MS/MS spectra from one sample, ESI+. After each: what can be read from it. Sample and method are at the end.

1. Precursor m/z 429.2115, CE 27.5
55.0550[143][C4H7+] 57.0343[134][C3H5O+] 67.0550[186][C5H7+] 69.0342[230][C4H5O+]
79.0549[128][C6H7+] 81.0341[755][C5H5O+] 81.0705[175][C6H9+] 83.0498[168][C5H7O+]
83.0861[198][C6H11+] 85.0289[212][C4H5O2+] 91.0546[163][C7H7+] 93.0703[105][C7H9+]
95.0496[213][C6H7O+] 95.0860[68][C7H11+] 97.0288[435][C5H5O2+] 105.0702[150][C8H9+]
107.0492[67][C7H7O+] 107.0857[79][C8H11+] 109.0286[88][C6H5O2+] 111.0443[84][C6H7O2+]
111.0807[95][C7H11O+] 119.0857[145][C9H11+] 121.1013[83][C9H13+] 127.0390[126][C6H7O3+]
129.0697[77][C10H9+] 131.0857[96][C10H11+] 133.1010[70][C10H13+] 147.1166[133][C11H15+]
157.1010[136][C12H13+] 175.1117[161][C12H15O+] 193.1223[590][C12H17O2+] 211.1326[999][C12H19O3+]
249.1484[70][C15H21O3+] 285.1693[192][C15H25O5+] 411.2011[77][C21H31O8+ (loss of H2O)] 429.2117[930][precursor]
Ion formula C21H33O9+; adduct and structure open. Estimated probability 0.99.

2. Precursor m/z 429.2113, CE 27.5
57.0343[158][C3H5O+] 61.0292[186][C2H5O2+] 67.0549[224][C5H7+] 69.0343[126][C4H5O+]
73.0291[112][C3H5O2+] 79.0548[230][C6H7+] 81.0341[489][C5H5O+] 81.0705[213][C6H9+]
83.0862[100][C6H11+] 85.0290[275][C4H5O2+] 91.0545[167][C7H7+] 93.0703[161][C7H9+]
95.0496[472][C6H7O+] 97.0288[223][C5H5O2+] 105.0700[155][C8H9+] 107.0495[153][C7H7O+]
107.0857[121][C8H11+] 109.0286[108][C6H5O2+] 119.0857[116][C9H11+] 123.0441[315][C7H7O2+]
131.0852[95][C10H11+] 145.1010[118][C11H13+] 147.0437[106][C9H7O2+] 163.1115[119][C11H15O+]
193.1220[171][C12H17O2+] 235.1327[490][C14H19O3+] 259.1325[134] 267.1205[141]
267.1593[223][C15H23O4+] 273.1485[157] 301.1431[186][C18H21O4+] 309.1695[279][C17H25O5+]
375.1795[157][C21H27O6+ (loss of 3 H2O)] 393.1920[120][C21H29O7+ (loss of 2 H2O)] 411.2011[106][C21H31O8+ (loss of H2O)] 429.2122[999][precursor]
Ion formula C21H33O9+; adduct and structure open. Estimated probability 0.96.

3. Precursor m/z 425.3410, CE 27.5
67.0550[270][C5H7+] 69.0706[232][C5H9+] 79.0549[212][C6H7+] 81.0705[427][C6H9+]
91.0547[223][C7H7+] 93.0703[511][C7H9+] 95.0860[999][C7H11+] 105.0702[594][C8H9+]
107.0858[882][C8H11+] 109.1014[592][C8H13+] 119.0857[724][C9H11+] 121.1013[778][C9H13+]
123.1169[176][C9H15+] 133.1012[514][C10H13+] 135.1168[416][C10H15+] 145.1012[217][C11H13+]
147.1168[386][C11H15+] 149.1325[316][C11H17+] 159.1169[234][C12H15+] 161.1323[368][C12H17+]
163.1115[208] 163.1481[272][C12H19+] 173.1325[202][C13H17+] 175.1481[687][C13H19+]
177.1637[284][C13H21+] 187.1481[191][C14H19+] 189.1637[551][C14H21+] 191.1429[241][C13H19O+]
191.1793[212] 203.1429[148] 203.1793[405][C15H23+] 221.1534[337][C14H21O2+]
235.1689[146][C15H23O2+] 329.2474[350] 407.3298[195][C29H43O+ (loss of H2O)] 425.3413[729][precursor]
Level 3: related to the [M+H]+ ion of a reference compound, CC(=CCCC(C)C1CCC2(C)C3=CCC4C(C)(C)C(=O)CCC4(C)C3CCC12C)C(=O)O, with -CH2O (-30.0106 Da). Formula C29H44O2, [M+H]+. The link is tentative.

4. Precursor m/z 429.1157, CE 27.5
55.0550[7][C4H7+] 67.0550[9][C5H7+] 69.0342[16][C4H5O+] 69.0704[8][C5H9+]
79.0549[12][C6H7+] 81.0341[13][C5H5O+] 81.0704[17][C6H9+] 85.0291[22][C4H5O2+]
91.0546[46][C7H7+] 93.0704[14][C7H9+] 95.0497[9][C6H7O+] 95.0859[10][C7H11+]
97.0288[16][C5H5O2+] 97.0654[7][C6H9O+] 105.0703[15][C8H9+] 107.0496[8][C7H7O+]
107.0859[12][C8H11+] 109.0288[7][C6H5O2+] 119.0860[9][C9H11+] 121.1009[9][C9H13+]
127.0390[8][C6H7O3+] 133.1013[9][C10H13+] 151.0753[8][C9H11O2+] 153.0181[11][C7H5O4+]
163.0392[7][C9H7O3+] 165.1277[7][C11H17O+] 167.0702[8][C9H11O3+] 176.0083[8][C7H5NaO4+•]
185.0421[47][C6H10NaO5+] 243.0660[10][C14H11O4+] 266.0544[22][C14H11NaO4+•] 267.0628[43][C14H12NaO4+]
267.1589[8] 371.0760[41] 397.0905[18][C19H18NaO8+ (loss of CH4O)] 429.1158[999][precursor]
Ion C20H22NaO9+, likely [M+Na]+ of C20H22O9; structure open. Estimated probability 0.96.
Structure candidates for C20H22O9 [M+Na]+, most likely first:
0.07 trichocarpin, O=C(OCc1ccccc1)c1cc(O)ccc1OC1OC(CO)C(O)C(O)C1O
0.06 tetrahydroxyl diphenylethylene-2-o-glucoside, OCC1OC(Oc2c(O)cc(O)cc2C=Cc2ccc(O)cc2)C(O)C(O)C1O
0.05 E-Astringin, OCC1OC(Oc2cc(O)cc(C=Cc3ccc(O)c(O)c3)c2)C(O)C(O)C1O
0.82 something else

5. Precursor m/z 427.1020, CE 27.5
68.9978[58][C3HO2+] 123.0441[535][C7H7O2+] 135.0441[142][C8H7O2+] 139.0389[999][C7H7O3+]
147.0441[41][C9H7O2+] 150.0774[225] 151.0390[59][C8H7O3+] 163.0389[190][C9H7O3+]
165.0544[35] 167.0338[110][C8H7O4+] 175.0388[71][C10H7O3+] 177.0547[54][C10H9O3+]
179.0339[89][C9H7O4+] 189.0548[37] 191.0337[251][C10H7O4+] 193.0495[92][C10H9O4+]
201.0545[72][C12H9O3+] 203.0338[188][C11H7O4+] 205.0493[36] 217.0493[46][C12H9O4+]
229.0495[104][C13H9O4+] 233.0443[101][C12H9O5+] 245.0442[144][C13H9O5+] 247.0601[156][C13H11O5+]
251.0550[39] 255.0648[49][C15H11O4+] 257.0442[162][C14H9O5+] 259.0597[87][C14H11O5+]
271.0598[38] 275.0546[337][C14H11O6+] 283.0598[157][C16H11O5+] 287.0547[570][C15H11O6+]
295.1151[47] 299.0552[40][C16H11O6+] 301.0704[177][C16H13O6+] 409.0912[227][C22H17O8+ (loss of H2O)]
Ion formula C22H19O9+; adduct and structure open. Estimated probability 1.00.

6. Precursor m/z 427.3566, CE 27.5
67.0549[298][C5H7+] 69.0706[203][C5H9+] 79.0549[224][C6H7+] 81.0704[492][C6H9+]
91.0546[165][C7H7+] 93.0704[395][C7H9+] 95.0859[999][C7H11+] 105.0701[465][C8H9+]
107.0858[770][C8H11+] 109.1014[698][C8H13+] 119.0856[566][C9H11+] 121.1012[564][C9H13+]
123.1171[218][C9H15+] 131.0852[119][C10H11+] 133.1012[418][C10H13+] 135.1168[392][C10H15+]
145.1010[253][C11H13+] 147.1166[311][C11H15+] 149.1324[207][C11H17+] 159.1166[241][C12H15+]
161.1322[443][C12H17+] 163.1481[250][C12H19+] 173.1321[137][C13H17+] 175.1480[452][C13H19+]
177.1634[241][C13H21+] 187.1477[207][C14H19+] 189.1634[230][C14H21+] 191.1790[210][C14H23+]
201.1636[139][C15H21+] 203.1792[761][C15H23+] 205.1586[333][C14H21O+] 223.1690[196]
313.2516[182] 331.2620[115] 409.3466[213][C29H45O+ (loss of H2O)] 427.3592[318][precursor]
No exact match. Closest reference: Allobetulin, CC1(C)CCC23CCC4(C)C(CCC5C6(C)CCC(O)C(C)(C)C6CCC54C)C2C1OC3 ([M+H]+ 443.3884), shifted by -16.0313 (-CH4). That gives C29H46O2 ([M+H]+). The formula is firmer than the structure.

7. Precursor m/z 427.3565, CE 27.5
55.0550[116][C4H7+] 67.0549[193][C5H7+] 69.0706[192][C5H9+] 79.0547[169][C6H7+]
81.0704[407][C6H9+] 83.0860[112][C6H11+] 91.0546[135][C7H7+] 93.0703[349][C7H9+]
95.0859[743][C7H11+] 105.0701[471][C8H9+] 107.0858[549][C8H11+] 109.1014[483][C8H13+]
119.0857[486][C9H11+] 121.1013[539][C9H13+] 123.1168[172][C9H15+] 131.0855[90][C10H11+]
133.1010[409][C10H13+] 135.1167[285][C10H15+] 145.1011[195][C11H13+] 147.1166[335][C11H15+]
149.1322[199][C11H17+] 159.1166[175][C12H15+] 161.1324[246][C12H17+] 163.1480[246][C12H19+]
175.1480[278][C13H19+] 177.1637[194][C13H21+] 187.1480[248][C14H19+] 189.1636[266][C14H21+]
191.1793[304][C14H23+] 201.1639[208][C15H21+] 203.1793[999][C15H23+] 205.1586[266][C14H21O+]
213.1636[88] 391.3344[134] 409.3469[303][C29H45O+ (loss of H2O)] 427.3569[386][precursor]
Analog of Allobetulin (CC1(C)CCC23CCC4(C)C(CCC5C6(C)CCC(O)C(C)(C)C6CCC54C)C2C1OC3); mass difference -16.0313, -CH4. Formula C29H46O2, [M+H]+.

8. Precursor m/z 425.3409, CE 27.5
67.0550[247][C5H7+] 69.0706[137][C5H9+] 79.0547[198][C6H7+] 81.0704[541][C6H9+]
91.0547[211][C7H7+] 93.0703[412][C7H9+] 95.0859[767][C7H11+] 105.0702[502][C8H9+]
107.0858[731][C8H11+] 109.1015[410][C8H13+] 119.0856[616][C9H11+] 121.1013[451][C9H13+]
123.1170[125] 131.0856[249][C10H11+] 133.1012[383][C10H13+] 135.1169[217][C10H15+]
143.0854[138][C11H11+] 145.1011[386][C11H13+] 147.1167[291][C11H15+] 149.1323[383][C11H17+]
157.1010[161][C12H13+] 159.1163[243][C12H15+] 161.1324[187][C12H17+] 163.1480[315][C12H19+]
171.1167[134][C13H15+] 173.1323[278][C13H17+] 175.1481[368][C13H19+] 177.1638[207][C13H21+]
187.1479[268][C14H19+] 189.1634[175][C14H21+] 201.1638[187][C15H21+] 203.1793[288][C15H23+]
213.1637[145][C16H21+] 215.1794[253][C16H23+] 407.3307[650][C29H43O+ (loss of H2O)] 425.3409[999][precursor]
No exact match. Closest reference: Asiatic Acid, CC1CCC2(C(=O)O)CCC3(C)C(=CCC4C5(C)CC(O)C(O)C(C)(CO)C5CCC43C)C2C1C ([M+H-H2O]+ 471.3469), shifted by -46.0055 (-CH2O2). That gives C29H45O2+. The scaffold is a hypothesis.
